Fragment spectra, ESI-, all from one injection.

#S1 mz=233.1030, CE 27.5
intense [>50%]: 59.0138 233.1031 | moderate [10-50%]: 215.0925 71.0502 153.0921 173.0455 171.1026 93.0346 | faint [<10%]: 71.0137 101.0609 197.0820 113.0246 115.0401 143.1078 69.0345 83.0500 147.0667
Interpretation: Ion C10H17O6-, likely [M-H]- of C10H18O6; structure open.
Peaks: m/z 59.0138 C2H3O2-; m/z 69.0345 C4H5O-; m/z 71.0137 C3H3O2-; m/z 71.0502 C4H7O-; m/z 83.0500 C5H7O-; m/z 93.0346 C6H5O-; m/z 101.0609 C5H9O2-; m/z 113.0246 C5H5O3-; m/z 115.0401 C5H7O3-; m/z 143.1078 C8H15O2- (loss of C2H2O4); m/z 147.0667 C6H11O4- (loss of C4H6O2); m/z 153.0921 C9H13O2- (loss of CH4O4); m/z 171.1026 C9H15O3- (loss of CH2O3); m/z 173.0455 C7H9O5- (loss of C3H8O); m/z 197.0820 C10H13O4- (loss of 2 H2O); m/z 215.0925 C10H15O5- (loss of H2O); m/z 233.1031 C10H17O6- (precursor)

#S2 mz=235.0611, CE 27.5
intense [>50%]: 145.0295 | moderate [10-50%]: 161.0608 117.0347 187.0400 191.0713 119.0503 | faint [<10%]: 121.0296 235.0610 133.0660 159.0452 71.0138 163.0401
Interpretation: Ion C12H11O5-, likely [M-H]- of C12H12O5; structure open.
Peaks: m/z 71.0138 C3H3O2-; m/z 117.0347 C8H5O-; m/z 119.0503 C8H7O-; m/z 121.0296 C7H5O2-; m/z 133.0660 C9H9O-; m/z 145.0295 C9H5O2- (loss of C3H6O3); m/z 159.0452 C10H7O2- (loss of C2H4O3); m/z 161.0608 C10H9O2- (loss of C2H2O3); m/z 163.0401 C9H7O3- (loss of C3H4O2); m/z 187.0400 C11H7O3- (loss of CH4O2); m/z 191.0713 C11H11O3- (loss of CO2); m/z 235.0610 C12H11O5- (precursor)

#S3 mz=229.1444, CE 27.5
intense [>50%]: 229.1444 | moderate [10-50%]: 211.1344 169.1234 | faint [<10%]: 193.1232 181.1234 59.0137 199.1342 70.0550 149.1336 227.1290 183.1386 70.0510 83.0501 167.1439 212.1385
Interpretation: The ion is C12H21O4-.
Peaks: m/z 59.0137 C2H3O2-; m/z 83.0501 C5H7O-; m/z 149.1336 C11H17- (loss of CH4O4); m/z 167.1439 C11H19O- (loss of CH2O3); m/z 169.1234 C10H17O2- (loss of C2H4O2); m/z 181.1234 C11H17O2- (loss of CH4O2); m/z 193.1232 C12H17O2- (loss of 2 H2O); m/z 199.1342 C11H19O3- (loss of CH2O); m/z 211.1344 C12H19O3- (loss of H2O); m/z 229.1444 C12H21O4- (precursor)

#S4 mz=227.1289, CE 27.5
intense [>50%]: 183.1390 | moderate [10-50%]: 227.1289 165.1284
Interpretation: The ion is C12H19O4-.
Peaks: m/z 165.1284 C11H17O- (loss of CH2O3); m/z 183.1390 C11H19O2- (loss of CO2); m/z 227.1289 C12H19O4- (precursor)

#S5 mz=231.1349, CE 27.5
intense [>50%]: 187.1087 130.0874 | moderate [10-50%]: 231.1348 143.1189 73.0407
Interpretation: Ion C10H19N2O4-, likely [M-H]- of C10H20N2O4; structure open. Likely class: Carboxylic acids and derivatives.
Peaks: m/z 73.0407 C2H5N2O-; m/z 130.0874 C6H12NO2-; m/z 143.1189 C7H15N2O- (loss of C3H4O3); m/z 187.1087 C8H15N2O3- (loss of C2H4O); m/z 231.1348 C10H19N2O4- (precursor)
Chance of each structure for C10H20N2O4 [M-H]-: 0.30 Threonylleucine, CC(C)CC(NC(=O)C(N)C(C)O)C(=O)O; 0.20 Thr-Ile, CCC(C)C(NC(=O)C(N)C(C)O)C(=O)O; 0.50 not listed

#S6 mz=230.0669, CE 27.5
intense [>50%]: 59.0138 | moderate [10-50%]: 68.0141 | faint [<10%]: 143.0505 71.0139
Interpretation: Ion C9H12NO6-, likely [M-H]- of C9H13NO6; structure open.
Peaks: m/z 59.0138 C2H3O2-; m/z 68.0141 C3H2NO-; m/z 71.0139 C3H3O2-

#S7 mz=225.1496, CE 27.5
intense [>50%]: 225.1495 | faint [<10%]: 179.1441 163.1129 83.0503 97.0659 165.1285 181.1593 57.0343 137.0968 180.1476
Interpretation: The ion is C13H21O3-.
Peaks: m/z 57.0343 C3H5O-; m/z 83.0503 C5H7O-; m/z 97.0659 C6H9O-; m/z 137.0968 C9H13O- (loss of C4H8O2); m/z 163.1129 C11H15O- (loss of C2H6O2); m/z 165.1285 C11H17O- (loss of C2H4O2); m/z 179.1441 C12H19O- (loss of CH2O2); m/z 225.1495 C13H21O3- (precursor)

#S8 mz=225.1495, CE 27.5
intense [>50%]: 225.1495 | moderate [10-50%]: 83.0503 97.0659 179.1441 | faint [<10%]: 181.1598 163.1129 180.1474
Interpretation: The ion is C13H21O3-.
Peaks: m/z 83.0503 C5H7O-; m/z 97.0659 C6H9O-; m/z 163.1129 C11H15O- (loss of C2H6O2); m/z 179.1441 C12H19O- (loss of CH2O2); m/z 181.1598 C12H21O- (loss of CO2); m/z 225.1495 C13H21O3- (precursor)

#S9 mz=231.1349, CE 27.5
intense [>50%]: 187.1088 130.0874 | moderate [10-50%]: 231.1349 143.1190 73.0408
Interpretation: Ion C10H19N2O4-, likely [M-H]- of C10H20N2O4; structure open. Likely class: Carboxylic acids and derivatives.
Peaks: m/z 73.0408 C2H5N2O-; m/z 130.0874 C6H12NO2-; m/z 143.1190 C7H15N2O- (loss of C3H4O3); m/z 187.1088 C8H15N2O3- (loss of C2H4O); m/z 231.1349 C10H19N2O4- (precursor)
Chance of each structure for C10H20N2O4 [M-H]-: 0.30 Threonylleucine, CC(C)CC(NC(=O)C(N)C(C)O)C(=O)O; 0.20 Thr-Ile, CCC(C)C(NC(=O)C(N)C(C)O)C(=O)O; 0.50 not listed

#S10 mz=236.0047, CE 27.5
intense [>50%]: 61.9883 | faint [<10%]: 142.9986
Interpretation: The ion is C6H6NO9-.
Peaks: m/z 142.9986 C5H3O5- (loss of CH3NO4)

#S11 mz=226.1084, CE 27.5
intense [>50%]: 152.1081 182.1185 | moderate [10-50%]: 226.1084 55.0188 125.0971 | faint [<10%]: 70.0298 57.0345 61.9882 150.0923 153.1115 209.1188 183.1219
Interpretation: The ion is C11H16NO4-.
Peaks: m/z 55.0188 C3H3O-; m/z 57.0345 C3H5O-; m/z 70.0298 C3H4NO-; m/z 125.0971 C8H13O-; m/z 150.0923 C9H12NO- (loss of C2H4O3); m/z 152.1081 C9H14NO- (loss of C2H2O3); m/z 182.1185 C10H16NO2- (loss of CO2); m/z 226.1084 C11H16NO4- (precursor)

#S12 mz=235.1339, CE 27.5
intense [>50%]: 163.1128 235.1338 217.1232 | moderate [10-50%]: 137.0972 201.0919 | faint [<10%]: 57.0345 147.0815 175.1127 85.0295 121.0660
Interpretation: Ion C14H19O3-, likely [M-H]- of C14H20O3; structure open.
Peaks: m/z 57.0345 C3H5O-; m/z 85.0295 C4H5O2-; m/z 121.0660 C8H9O-; m/z 137.0972 C9H13O- (loss of C5H6O2); m/z 147.0815 C10H11O- (loss of C4H8O2); m/z 163.1128 C11H15O- (loss of C3H4O2); m/z 175.1127 C12H15O- (loss of C2H4O2); m/z 201.0919 C13H13O2- (loss of CH6O); m/z 217.1232 C14H17O2- (loss of H2O); m/z 235.1338 C14H19O3- (precursor)

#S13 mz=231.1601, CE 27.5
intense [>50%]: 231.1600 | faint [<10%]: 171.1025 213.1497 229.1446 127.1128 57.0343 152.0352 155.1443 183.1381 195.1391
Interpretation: Ion C12H23O4-, likely [M-H]- of C12H24O4; structure open.
Peaks: m/z 57.0343 C3H5O-; m/z 127.1128 C8H15O-; m/z 155.1443 C10H19O- (loss of C2H4O3); m/z 171.1025 C9H15O3- (loss of C3H8O); m/z 195.1391 C12H19O2- (loss of 2 H2O); m/z 213.1497 C12H21O3- (loss of H2O); m/z 231.1600 C12H23O4- (precursor)
Chance of each structure for C12H24O4 [M-H]-: 0.22 9,10-dihydroxydodecanoic acid, CCC(O)C(O)CCCCCCCC(=O)O; 0.13 O=C(O)CCCCCCCC(O)CCCO (in silico); 0.08 9,11-dihydroxydodecanoic acid, CC(O)CC(O)CCCCCCCC(=O)O; 0.57 not listed

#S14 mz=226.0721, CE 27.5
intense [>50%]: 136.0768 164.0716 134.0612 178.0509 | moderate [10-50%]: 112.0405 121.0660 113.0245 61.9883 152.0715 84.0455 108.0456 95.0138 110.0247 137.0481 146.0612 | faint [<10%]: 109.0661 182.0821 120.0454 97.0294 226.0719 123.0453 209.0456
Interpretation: The ion is C10H12NO5-.
Peaks: m/z 84.0455 C4H6NO-; m/z 95.0138 C5H3O2-; m/z 97.0294 C5H5O2-; m/z 108.0456 C6H6NO-; m/z 109.0661 C7H9O-; m/z 110.0247 C5H4NO2-; m/z 112.0405 C5H6NO2-; m/z 113.0245 C5H5O3-; m/z 120.0454 C7H6NO-; m/z 121.0660 C8H9O-; m/z 123.0453 C7H7O2-; m/z 134.0612 C8H8NO- (loss of C2H4O4); m/z 136.0768 C8H10NO- (loss of C2H2O4); m/z 137.0481 C7H7NO2-•; m/z 146.0612 C9H8NO- (loss of CH4O4); m/z 152.0715 C8H10NO2- (loss of C2H2O3); m/z 164.0716 C9H10NO2- (loss of CH2O3); m/z 178.0509 C9H8NO3- (loss of CH4O2); m/z 182.0821 C9H12NO3- (loss of CO2); m/z 209.0456 C10H9O5- (loss of NH3); m/z 226.0719 C10H12NO5- (precursor)

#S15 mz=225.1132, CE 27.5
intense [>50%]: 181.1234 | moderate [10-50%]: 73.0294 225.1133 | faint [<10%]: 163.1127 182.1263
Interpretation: Ion C12H17O4-, likely [M-H]- of C12H18O4; structure open.
Peaks: m/z 73.0294 C3H5O2-; m/z 163.1127 C11H15O- (loss of CH2O3); m/z 181.1234 C11H17O2- (loss of CO2); m/z 225.1133 C12H17O4- (precursor)

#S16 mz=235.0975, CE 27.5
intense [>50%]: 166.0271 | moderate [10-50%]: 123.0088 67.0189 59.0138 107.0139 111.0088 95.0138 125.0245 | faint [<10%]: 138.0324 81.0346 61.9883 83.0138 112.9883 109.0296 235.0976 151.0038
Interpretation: Ion C13H15O4-, likely [M-H]- of C13H16O4; structure open.
Peaks: m/z 59.0138 C2H3O2-; m/z 67.0189 C4H3O-; m/z 81.0346 C5H5O-; m/z 83.0138 C4H3O2-; m/z 95.0138 C5H3O2-; m/z 109.0296 C6H5O2-; m/z 111.0088 C5H3O3-; m/z 112.9883 C4HO4-; m/z 125.0245 C6H5O3-; m/z 166.0271 C8H6O4-•; m/z 235.0976 C13H15O4- (precursor)

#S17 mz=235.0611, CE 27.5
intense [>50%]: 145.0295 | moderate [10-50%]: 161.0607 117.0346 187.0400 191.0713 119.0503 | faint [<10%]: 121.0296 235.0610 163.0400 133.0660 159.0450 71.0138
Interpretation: Ion C12H11O5-, likely [M-H]- of C12H12O5; structure open.
Peaks: m/z 71.0138 C3H3O2-; m/z 117.0346 C8H5O-; m/z 119.0503 C8H7O-; m/z 121.0296 C7H5O2-; m/z 133.0660 C9H9O-; m/z 145.0295 C9H5O2- (loss of C3H6O3); m/z 159.0450 C10H7O2- (loss of C2H4O3); m/z 161.0607 C10H9O2- (loss of C2H2O3); m/z 163.0400 C9H7O3- (loss of C3H4O2); m/z 187.0400 C11H7O3- (loss of CH4O2); m/z 191.0713 C11H11O3- (loss of CO2); m/z 235.0610 C12H11O5- (precursor)

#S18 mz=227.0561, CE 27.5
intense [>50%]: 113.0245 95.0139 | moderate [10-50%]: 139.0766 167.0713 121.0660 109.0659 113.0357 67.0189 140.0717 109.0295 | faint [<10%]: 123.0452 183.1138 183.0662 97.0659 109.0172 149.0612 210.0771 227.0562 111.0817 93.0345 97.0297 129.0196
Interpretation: The ion is C10H11O6-.
Peaks: m/z 67.0189 C4H3O-; m/z 93.0345 C6H5O-; m/z 95.0139 C5H3O2-; m/z 97.0297 C5H5O2-; m/z 97.0659 C6H9O-; m/z 109.0295 C6H5O2-; m/z 109.0659 C7H9O-; m/z 111.0817 C7H11O-; m/z 113.0245 C5H5O3-; m/z 121.0660 C8H9O-; m/z 123.0452 C7H7O2-; m/z 129.0196 C5H5O4- (loss of C5H6O2); m/z 139.0766 C8H11O2- (loss of C2O4); m/z 149.0612 C9H9O2- (loss of CH2O4); m/z 183.0662 C9H11O4- (loss of CO2); m/z 227.0562 C10H11O6- (precursor)

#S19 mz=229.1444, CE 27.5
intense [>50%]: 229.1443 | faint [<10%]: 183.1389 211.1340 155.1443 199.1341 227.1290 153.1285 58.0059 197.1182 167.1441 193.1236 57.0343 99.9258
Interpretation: The ion is C12H21O4-.
Peaks: m/z 57.0343 C3H5O-; m/z 153.1285 C10H17O- (loss of C2H4O3); m/z 155.1443 C10H19O- (loss of C2H2O3); m/z 167.1441 C11H19O- (loss of CH2O3); m/z 183.1389 C11H19O2- (loss of CH2O2); m/z 193.1236 C12H17O2- (loss of 2 H2O); m/z 197.1182 C11H17O3- (loss of CH4O); m/z 199.1341 C11H19O3- (loss of CH2O); m/z 211.1340 C12H19O3- (loss of H2O); m/z 229.1443 C12H21O4- (precursor)

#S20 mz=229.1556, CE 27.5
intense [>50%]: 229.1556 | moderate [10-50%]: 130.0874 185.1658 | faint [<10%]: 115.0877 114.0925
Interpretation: Ion C11H21N2O3-, likely [M-H]- of C11H22N2O3; structure open. Likely class: Carboxylic acids and derivatives.
Peaks: m/z 114.0925 C6H12NO-; m/z 115.0877 C5H11N2O-; m/z 130.0874 C6H12NO2- (loss of C5H9NO); m/z 185.1658 C10H21N2O- (loss of CO2); m/z 229.1556 C11H21N2O3- (precursor)
Chance of each structure for C11H22N2O3 [M-H]-: 0.19 Valylleucine, CC(C)CC(NC(=O)C(N)C(C)C)C(=O)O; 0.10 ValylIsoleucine, CCC(C)C(NC(=O)C(N)C(C)C)C(=O)O; 0.71 not listed

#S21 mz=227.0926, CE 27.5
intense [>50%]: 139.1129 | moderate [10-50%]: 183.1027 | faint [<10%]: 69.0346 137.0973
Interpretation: Ion C11H15O5-, likely [M-H]- of C11H16O5; structure open.
Peaks: m/z 69.0346 C4H5O-; m/z 137.0973 C9H13O- (loss of C2H2O4); m/z 139.1129 C9H15O- (loss of C2O4); m/z 183.1027 C10H15O3- (loss of CO2)

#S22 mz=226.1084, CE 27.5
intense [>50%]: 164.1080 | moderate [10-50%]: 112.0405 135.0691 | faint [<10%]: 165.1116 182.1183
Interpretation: The ion is C11H16NO4-.
Peaks: m/z 112.0405 C5H6NO2-; m/z 135.0691 C8H9NO-•; m/z 164.1080 C10H14NO- (loss of CH2O3); m/z 182.1183 C10H16NO2- (loss of CO2)

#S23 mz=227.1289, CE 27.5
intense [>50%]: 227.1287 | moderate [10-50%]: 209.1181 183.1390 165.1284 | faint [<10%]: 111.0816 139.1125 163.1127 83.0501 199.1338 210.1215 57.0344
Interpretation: The ion is C12H19O4-. Likely class: Fatty Acyls.
Peaks: m/z 57.0344 C3H5O-; m/z 83.0501 C5H7O-; m/z 111.0816 C7H11O-; m/z 139.1125 C9H15O- (loss of C3H4O3); m/z 163.1127 C11H15O- (loss of CH2O2 + H2O); m/z 165.1284 C11H17O- (loss of CH2O3); m/z 183.1390 C11H19O2- (loss of CO2); m/z 199.1338 C11H19O3- (loss of CO); m/z 209.1181 C12H17O3- (loss of H2O); m/z 227.1287 C12H19O4- (precursor)

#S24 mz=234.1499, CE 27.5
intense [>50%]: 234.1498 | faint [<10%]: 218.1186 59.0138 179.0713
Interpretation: Ion C14H20NO2-, likely [M-H]- of C14H21NO2; structure open. Likely class: Benzene and substituted derivatives.
Peaks: m/z 59.0138 C2H3O2-; m/z 218.1186 C13H16NO2- (loss of CH4); m/z 234.1498 C14H20NO2- (precursor)
Chance of each structure for C14H21NO2 [M-H]-: 0.20 2,6-ditert-butyl-4-nitrosophenol, CC(C)(C)c1cc(N=O)cc(C(C)(C)C)c1O; 0.80 not listed

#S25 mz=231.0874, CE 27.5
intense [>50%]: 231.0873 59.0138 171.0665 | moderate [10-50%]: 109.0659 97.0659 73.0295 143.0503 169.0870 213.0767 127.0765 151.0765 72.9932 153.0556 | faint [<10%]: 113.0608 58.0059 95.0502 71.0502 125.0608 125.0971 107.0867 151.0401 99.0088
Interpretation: The ion is C10H15O6-.
Peaks: m/z 59.0138 C2H3O2-; m/z 71.0502 C4H7O-; m/z 72.9932 C2HO3-; m/z 73.0295 C3H5O2-; m/z 95.0502 C6H7O-; m/z 97.0659 C6H9O-; m/z 99.0088 C4H3O3-; m/z 107.0867 C8H11-; m/z 109.0659 C7H9O-; m/z 113.0608 C6H9O2-; m/z 125.0608 C7H9O2-; m/z 125.0971 C8H13O-; m/z 127.0765 C7H11O2-; m/z 151.0401 C8H7O3- (loss of C2H8O3); m/z 151.0765 C9H11O2- (loss of CH4O4); m/z 153.0556 C8H9O3- (loss of C2H6O3); m/z 169.0870 C9H13O3- (loss of CH2O3); m/z 171.0665 C8H11O4- (loss of C2H4O2); m/z 213.0767 C10H13O5- (loss of H2O); m/z 231.0873 C10H15O6- (precursor)

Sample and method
Study organism: Sedum alfredii
MS platform: Q Exactive
Data set: Reference metabolome of Sedum alfredii, several tissues, redundant spectra removed
